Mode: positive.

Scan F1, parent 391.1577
S (above 50% of base peak):
149.0229 [C8H5O3+]	391.1573 [precursor]
M (10-50%):
259.1152 [C10H20NaO6+]
W (below 10%):
71.0850 [C5H11+]	275.0735 [C9H16NaO8+]
-> Ion C15H28NaO10+, likely [M+Na]+ of C15H28O10; structure open. This ion alone may not settle the call. It comes off at 3.0 min.

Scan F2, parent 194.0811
S (above 50% of base peak):
122.0600 [C7H8NO+ loss of C3H4O2]	150.0551 [C8H8NO2+ loss of C2H4O]
M (10-50%):
94.0650 [C6H8N+]	110.0600 [C6H8NO+ loss of C4H4O2]	138.0551 [C7H8NO2+ loss of C3H4O]
W (below 10%):
67.0541 [C5H7+]	80.0493 [C5H6N+]	82.0650 [C5H8N+]	93.0572	120.0444 [C7H6NO+ loss of C3H6O2]	121.0285 [C7H5O2+ loss of C3H7NO]	121.0523	149.0473	166.0502 [C8H8NO3+ loss of C2H4]
-> Ion formula C10H12NO3+; adduct and structure open. It comes off at 3.0 min.

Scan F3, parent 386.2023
S (above 50% of base peak):
85.0287 [C4H5O2+]
M (10-50%):
69.0337 [C4H5O+]	73.0286 [C3H5O2+]	97.0288 [C5H5O2+]	115.0396 [C5H7O3+]	127.0396 [C6H7O3+]	145.0505
W (below 10%):
81.0338 [C5H5O+]	87.0444 [C4H7O2+]	99.0444 [C5H7O2+]	109.0289 [C6H5O2+]	133.0502 [C5H9O4+]
-> Ion C15H32NO10+, likely [M+NH4]+ of C15H28O10; structure open. It comes off at 3.0 min.

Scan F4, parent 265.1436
S (above 50% of base peak):
93.0696 [C7H9+]	105.0696 [C8H9+]	119.0854 [C9H11+]	121.0646 [C8H9O+]	135.0803 [C9H11O+]
M (10-50%):
55.0541 [C4H7+]	65.0384 [C5H5+]	67.0540 [C5H7+]	69.0333 [C4H5O+]	79.0540 [C6H7+]	81.0697 [C6H9+]	91.0540 [C7H7+]	95.0490 [C6H7O+]	95.0853 [C7H11+]	107.0852 [C8H11+]	109.0646 [C7H9O+]	111.0438 [C6H7O2+]	111.0801 [C7H11O+]	117.0696 [C9H9+]	121.0279 [C7H5O2+]	121.1011 [C9H13+]	123.0802 [C8H11O+]	131.0855 [C10H11+]	133.1008 [C10H13+]	145.0648 [C10H9O+]	145.1012 [C11H13+]	147.0804 [C10H11O+]	158.0726 [C11H10O+•]	159.0804 [C11H11O+]	159.1167 [C12H15+]	161.0962 [C11H13O+]	165.0907 [C10H13O2+]	172.0882 [C12H12O+•]	173.0961 [C12H13O+ loss of C3H8O3]	175.0755 [C11H11O2+ loss of C4H10O2]	175.1117 [C12H15O+ loss of C3H6O3]
-> Ion formula C15H21O4+; adduct and structure open. It comes off at 3.1 min.

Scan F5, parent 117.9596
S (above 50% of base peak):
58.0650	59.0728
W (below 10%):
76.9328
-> No annotation. It comes off at 3.1 min.

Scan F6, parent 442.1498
S (above 50% of base peak):
273.0760 [C15H13O5+]
M (10-50%):
121.0644 [C8H9O+]	123.0439 [C7H7O2+]	139.0389 [C7H7O3+]	147.0440 [C9H7O2+]	153.0184 [C7H5O4+]	255.0652 [C15H11O4+]	290.1027 [C15H16NO5+]
W (below 10%):
82.0089	135.0438 [C8H7O2+]	137.0235 [C7H5O3+]	137.0591 [C8H9O2+]	149.0241	155.0338 [C7H7O4+]	165.0187 [C8H5O4+]	187.0778	220.7820	227.0712	285.0748 [C16H13O5+]
-> Ion formula C23H24NO8+; adduct and structure open. It comes off at 3.2 min.

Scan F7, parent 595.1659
S (above 50% of base peak):
287.0550 [C15H11O6+]
M (10-50%):
295.0589 [C17H11O5+]	325.0700 [C18H13O6+]	337.0711 [C19H13O6+]	349.0691	379.0814	391.0817
W (below 10%):
121.0278 [C7H5O2+]	163.0387 [C9H7O3+]	307.0591 [C18H11O5+]	327.0549 [C10H15O12+]	355.0813 [C19H15O7+]	361.0688	397.0905 [C21H17O8+]	403.0818	409.0923
-> Ion formula C27H31O15+; adduct and structure open. It comes off at 3.2 min.

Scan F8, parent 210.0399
S (above 50% of base peak):
108.0441 [C6H6NO+]	126.0548 [C6H8NO2+ loss of C3O3]	136.0392 [C7H6NO2+ loss of C2H2O3]
M (10-50%):
68.0129 [C3H2NO+]	80.0492 [C5H6N+]	81.0332 [C5H5O+]	98.0598	154.0498 [C7H8NO3+ loss of C2O2]	164.0343 [C8H6NO3+ loss of CH2O2]
W (below 10%):
53.0384 [C4H5+]	67.0176 [C4H3O+]	95.0126 [C5H3O2+]	109.0282 [C6H5O2+]
-> Ion C9H8NO5+, likely [M+H]+ of C9H7NO5; structure open. It comes off at 3.2 min.

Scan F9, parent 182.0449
S (above 50% of base peak):
80.0492 [C5H6N+]	108.0442 [C6H6NO+ loss of C2H2O3]	126.0547 [C6H8NO2+ loss of C2O2]
M (10-50%):
53.0384 [C4H5+]	55.0541	68.0129 [C3H2NO+]	81.0332 [C5H5O+]	98.0598 [C5H8NO+ loss of C3O3]	98.9553	109.0282 [C6H5O2+ loss of C2H3NO2]	112.9710	116.9660	124.0392 [C6H6NO2+ loss of C2H2O2]	130.9817	136.0392 [C7H6NO2+ loss of CH2O2]	154.0499 [C7H8NO3+ loss of CO]
W (below 10%):
55.9343	55.9451	67.0176 [C4H3O+]	70.0650	80.9447	96.0445 [C5H6NO+ loss of C3H2O3]	97.0519	125.0468	153.0421	164.0345 [C8H6NO3+ loss of H2O]
-> Ion C8H8NO4+, likely [M+H]+ of C8H7NO4; structure open. It comes off at 3.2 min.
Candidates for C8H7NO4 [M+H]+, with the chance of each: O=C1Nc2ccc(O)cc2OC1O, p=0.23; not listed, p=0.77

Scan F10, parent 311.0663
S (above 50% of base peak):
105.0333 [C7H5O+]
M (10-50%):
95.0488	96.0441	148.0393 [C8H6NO2+]	199.0866	209.0713 [C13H9N2O+]	210.0550 [C13H8NO2+]	227.0818 [C13H11N2O2+ loss of C3O3]	237.0663 [C14H9N2O2+ loss of C2H2O3]	238.0497 [C14H8NO3+ loss of C2H3NO2]	255.0769 [C14H11N2O3+ loss of C2O2]	265.0616	266.0449 [C15H8NO4+ loss of CH3NO]	269.0557 [C14H9N2O4+ loss of C2H2O]	283.0725
W (below 10%):
69.0335 [C4H5O+]	71.0125 [C3H3O2+]	79.0538	97.0280 [C5H5O2+]	120.0440 [C7H6NO+]	122.0233 [C6H4NO2+]	125.0232 [C6H5O3+]	132.0441 [C8H6NO+]	185.0709	194.0601 [C13H8NO+]	211.0872 [C13H11N2O+ loss of C3O4]	213.0667	221.0714 [C14H9N2O+ loss of C2H2O4]	238.0733	239.0822	241.0621	293.0555 [C16H9N2O4+ loss of H2O]
-> Ion C16H11N2O5+, likely [M+H]+ of C16H10N2O5; structure open. It comes off at 3.2 min.

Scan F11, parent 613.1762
S (above 50% of base peak):
121.0282 [C7H5O2+]
M (10-50%):
163.0389 [C9H7O3+]	217.0501 [C12H9O4+]	219.0291 [C11H7O5+]	247.0605 [C13H11O5+]	259.0605 [C14H11O5+]	261.0397 [C13H9O6+]	271.0605 [C15H11O5+]	273.0403	285.0399 [C15H9O6+]	291.0506	295.0611	303.0505 [C15H11O7+]	313.0708 [C17H13O6+]	315.0507	321.0612	325.0712 [C18H13O6+]	327.0504 [C17H11O7+]	337.0714	339.0708 [C15H15O9+]	345.0613	349.0721	363.0727	379.0823	391.0826
W (below 10%):
205.0497 [C11H9O4+]	231.0294	243.0299	249.0398 [C12H9O6+]	301.0709 [C16H13O6+]	307.0614	355.0808 [C19H15O7+]	393.0833	403.0837	405.0840	409.0920
-> Ion C27H33O16+, likely [M+H]+ of C27H32O16; structure open. It comes off at 3.3 min.
Candidates for C27H32O16 [M+H]+, with the chance of each: O=C(CC(=O)c1c(O)c(C2OC(CO)C(O)C(O)C2O)c(O)c(C2OC(CO)C(O)C(O)C2O)c1O)c1ccc(O)cc1, p=0.48; O=C1CC(O)(c2ccc(O)cc2)Oc2c1c(O)c(C1OC(CO)C(O)C(O)C1O)c(O)c2C1OC(CO)C(O)C(O)C1O, p=0.11; not listed, p=0.41

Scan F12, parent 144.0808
S (above 50% of base peak):
117.0697 [C9H9+ loss of HCN]	144.0807 [precursor]
M (10-50%):
91.0540 [C7H7+ loss of C3H3N]	115.0541 [C9H7+ loss of CH3N]
W (below 10%):
56.9646	57.9346	61.9276	75.9451	84.9594	95.0488	103.0541 [C8H7+ loss of C2H3N]	116.9719	117.0574 [C8H7N+•]	128.0491 [C9H6N+ loss of CH4]
-> Ion formula C10H10N+; adduct and structure open. It comes off at 3.3 min.

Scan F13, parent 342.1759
S (above 50% of base peak):
99.0802 [C6H11O+]	117.0908 [C6H13O2+]	127.0751 [C7H11O2+]
M (10-50%):
81.0696 [C6H9+]	85.0282 [C4H5O2+]	109.0646 [C7H9O+]
W (below 10%):
71.0853 [C5H11+]	151.0749 [C9H11O2+]
-> Ion C13H28NO9+, likely [M+NH4]+ of C13H24O9; structure open. Class: Fatty Acyls. It comes off at 3.4 min.

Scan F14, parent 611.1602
S (above 50% of base peak):
329.0653 [C17H13O7+]
M (10-50%):
299.0551 [C16H11O6+]	311.0551 [C17H11O6+]	353.0651 [C19H13O7+]	383.0767 [C20H15O8+]	395.0771	413.0870 [C21H17O9+]	431.0974 [C21H19O10+]	449.1078 [C21H21O11+]
W (below 10%):
85.0280 [C4H5O2+]	359.0756 [C18H15O8+]
-> Ion formula C27H31O16+; adduct and structure open. Class: Flavonoids. It comes off at 3.5 min.

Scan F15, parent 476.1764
S (above 50% of base peak):
147.0440 [C9H7O2+]
M (10-50%):
69.0333 [C4H5O+]	85.0282 [C4H5O2+]	87.0438 [C4H7O2+]	97.0282 [C5H5O2+]	115.0388 [C5H7O3+]	165.0546 [C9H9O3+]	189.0548 [C11H9O3+]
W (below 10%):
133.0495 [C5H9O4+]	150.0759 [C5H12NO4+]
-> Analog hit: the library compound | O=C(O)CCc1cc2ccoc2cc1OC1OC(COC2OCC(O)(CO)C2O)C(O)C(O)C1O | [M+NH4]+ | delta -42.0106 | -C2H2O. 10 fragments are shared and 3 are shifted. Likely C20H26O12, observed as [M+NH4]+. Treat the relationship as a lead only. It comes off at 3.6 min.

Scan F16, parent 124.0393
S (above 50% of base peak):
53.0385 [C4H5+ loss of C2HNO2]	67.0177 [C4H3O+ loss of C2H3NO]
M (10-50%):
64.9271	68.0493 [C4H6N+ loss of C2O2]	96.0441 [C5H6NO+ loss of CO]	124.0393 [precursor]
W (below 10%):
80.0493 [C5H6N+ loss of CO2]
-> Ion formula C6H6NO2+; adduct and structure open. It comes off at 3.6 min.

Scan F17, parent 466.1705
S (above 50% of base peak):
137.0597 [C8H9O2+]	151.0389 [C8H7O3+]
M (10-50%):
122.0600 [C7H8NO+]	137.0234 [C7H5O3+]	147.0439 [C9H7O2+]
W (below 10%):
67.0899	81.0334 [C5H5O+]	106.8573	154.0861 [C8H12NO2+]	155.0344 [C7H7O4+]	169.0494 [C8H9O4+]	260.9841	281.1971
-> Ion C22H28NO10+, likely [M+H]+ of C22H27NO10; structure open. Class: Tannins. It comes off at 3.7 min.

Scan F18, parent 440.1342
S (above 50% of base peak):
270.0759 [C15H12NO4+]
M (10-50%):
123.0439 [C7H7O2+]	177.0547 [C10H9O3+]	272.0916 [C15H14NO4+]	278.1387
W (below 10%):
102.0912 [C5H12NO+]	201.0546 [C12H9O3+]	242.0809 [C14H12NO3+]	422.1221 [C23H20NO7+ loss of H2O]
-> Level 4: C23H22NO8+. It comes off at 3.7 min.

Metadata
Organism: Piper
Mass spectrometer: Orbitrap ID-X
Preparation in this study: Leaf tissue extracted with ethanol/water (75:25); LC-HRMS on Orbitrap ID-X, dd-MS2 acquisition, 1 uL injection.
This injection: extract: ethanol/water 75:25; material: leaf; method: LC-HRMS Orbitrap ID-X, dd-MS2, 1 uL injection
Title: Piper Plants LC-HRMS Screening
Accession: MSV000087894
